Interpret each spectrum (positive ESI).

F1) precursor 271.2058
LARGE [15-100%] | 253.1945 [C19H25+ (loss of H2O)] 271.2065 [precursor]
SMALL [0-15%] | 84.9607 93.0694 [C7H9+ (loss of C12H18O)] 95.0857 [C7H11+ (loss of C12H16O)] 97.0658 [C6H9O+ (loss of C13H18)] 109.1003 [C8H13+ (loss of C11H14O)] 119.0852 [C9H11+ (loss of C10H16O)] 121.1016 [C9H13+ (loss of C10H14O)] 131.0838 133.1007 [C10H13+ (loss of C9H14O)] 135.1171 [C10H15+ (loss of C9H12O)] 137.0992 145.1042 147.1180 [C11H15+ (loss of C8H12O)] 157.1005 [C12H13+ (loss of C7H14O)] 159.1165 [C12H15+ (loss of C7H12O)] 161.1012 161.1319 [C12H17+ (loss of C7H10O)] 163.1123 [C11H15O+ (loss of C8H12)] 170.1257 171.1172 [C13H15+ (loss of C6H12O)] 175.1467 [C13H19+ (loss of C6H8O)] 181.1233 189.1286 [C13H17O+ (loss of C6H10)] 197.1330 [C15H17+ (loss of C4H10O)] 211.1478 [C16H19+ (loss of C3H8O)] 213.1641 [C16H21+ (loss of C3H6O)] 215.1458 224.0068 227.1797 [C17H23+ (loss of C2H4O)] 229.1910 238.1712 243.2077 254.1998 256.1785
Annotation?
The ion is C19H27O+. Class: Steroids and steroid derivatives. (p = 1.00). Retention 4.1 min.

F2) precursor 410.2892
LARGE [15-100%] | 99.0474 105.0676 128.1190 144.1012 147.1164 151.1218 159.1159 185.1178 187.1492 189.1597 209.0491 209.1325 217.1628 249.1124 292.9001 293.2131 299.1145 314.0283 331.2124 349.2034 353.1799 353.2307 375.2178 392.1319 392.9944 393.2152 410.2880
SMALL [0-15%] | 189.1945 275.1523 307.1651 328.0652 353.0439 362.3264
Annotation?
No confident match or formula. Retention 4.3 min.

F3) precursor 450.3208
LARGE [15-100%] | 339.2679 [C24H35O+ (loss of C2H9NO4)] 414.3007 [C26H40NO3+ (loss of 2 H2O)] 415.3027 432.3086 [C26H42NO4+ (loss of H2O)]
SMALL [0-15%] | 161.1317 [C12H17+] 175.1498 177.1281 [C12H17O+] 189.1242 189.1616 201.1648 [C15H21+] 215.1823 321.2574 [C24H33+ (loss of C2H11NO5)] 322.2606 [C16H36NO5+ (loss of C10H8)] 340.2718 341.2771 416.3044 433.3129 450.3213 [precursor]
What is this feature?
Glycoursodeoxycholic acid, CC(CCC(=O)NCC(=O)O)C1CCC2C3C(O)CC4CC(O)CCC4(C)C3CCC12C or a close isomer (C26H43NO5, [M+H]+). Class: Steroids and steroid derivatives. (p = 0.96). Retention 4.9 min.

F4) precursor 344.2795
LARGE [15-100%] | 344.2797 [precursor]
SMALL [0-15%] | 84.0743 85.0280 [C4H5O2+] 86.0305 95.0848 [C7H11+] 103.0722 109.0975 123.1166 [C9H15+] 129.0785 144.1051 151.1098 162.1142 163.0749 [C10H11O2+ (loss of C9H27NO2)] 179.8707 183.1749 [C12H23O+ (loss of C7H15NO3)] 183.2161 201.1849 [C12H25O2+ (loss of C7H13NO2)] 226.8423 228.8378 240.2321 [C15H30NO+ (loss of C4H8O3)] 241.2321 280.0381 285.2077 [C16H29O4+ (loss of C3H9N)] 286.2092 286.2667 288.9773 293.2135 294.2425 [C18H32NO2+ (loss of CH6O2)] 301.2193 301.6853 307.0714 314.2225 320.8895 338.1920 339.0371 341.9607
Annotation?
The ion is C19H38NO4+. Class: Fatty Acyls. (p = 0.99). Retention 5.2 min.

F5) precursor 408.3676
LARGE [15-100%] | 89.0597 133.0844 151.0976 [C6H15O4+] 177.1142 195.1228 [C8H19O5+] 197.2215 391.3412 [C22H47O5+ (loss of NH3)] 392.3447
SMALL [0-15%] | 101.0958 [C6H13O+] 107.0680 109.0601 123.1218 125.1351 127.0369 134.0870 155.1763 170.1282 195.1449 196.1284 198.2250 251.0115 343.2190 346.9340 363.3114 [C20H43O5+ (loss of C2H7N)] 375.3222 388.1900 391.3966 391.4831 392.1757 392.8492 393.3576 408.3698 [precursor]
Which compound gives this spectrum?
Likely formula C22H46O5 ([M+NH4]+, ion C22H50NO5+). (p = 0.92). Retention 7.6 min.
Ranked candidates for C22H46O5 [M+NH4]+: 0.50 2-[2-[2-(2-tetradecoxyethoxy)ethoxy]ethoxy]ethanol, CCCCCCCCCCCCCCOCCOCCOCCOCCO; 0.50 not listed

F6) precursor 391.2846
LARGE [15-100%] | 149.0235 [C8H5O3+] 167.0348 [C8H7O4+] 279.1568 [C16H23O4+ (loss of C8H16)]
SMALL [0-15%] | 109.1184 113.1326 [C8H17+] 113.1546 114.1358 121.0310 150.0261 168.0347 184.8935 205.0422 252.8735 267.0912 269.0343 271.1612 314.0926 341.2043 344.7755 346.7902 347.3160 373.3458 377.3281 389.2057 389.2567
Best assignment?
Likely formula C24H38O4 ([M+H]+, ion C24H39O4+). Class: Benzene and substituted derivatives. (p = 0.94). Retention 8.7 min.
Ranked candidates for C24H38O4 [M+H]+: 0.05 Dioctyl Phthalate, CCCCCCCCOC(=O)c1ccccc1C(=O)OCCCCCCCC; 0.04 bis(6-methylheptan-2-yl) benzene-1,2-dicarboxylate, CC(C)CCCC(C)OC(=O)c1ccccc1C(=O)OC(C)CCCC(C)C; 0.04 CCCCCCC(C)OC(=O)c1ccccc1C(=O)OC(C)CCCCCC; 0.87 not listed

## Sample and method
Organism or sample type: Homo sapiens
MS platform: maXis
Material: skin swab, Armpit
Treatment: no beauty products
Clinical group: healthy
Time: week 1.5
Method: C18 positive ESI, maXis Q-TOF
Title: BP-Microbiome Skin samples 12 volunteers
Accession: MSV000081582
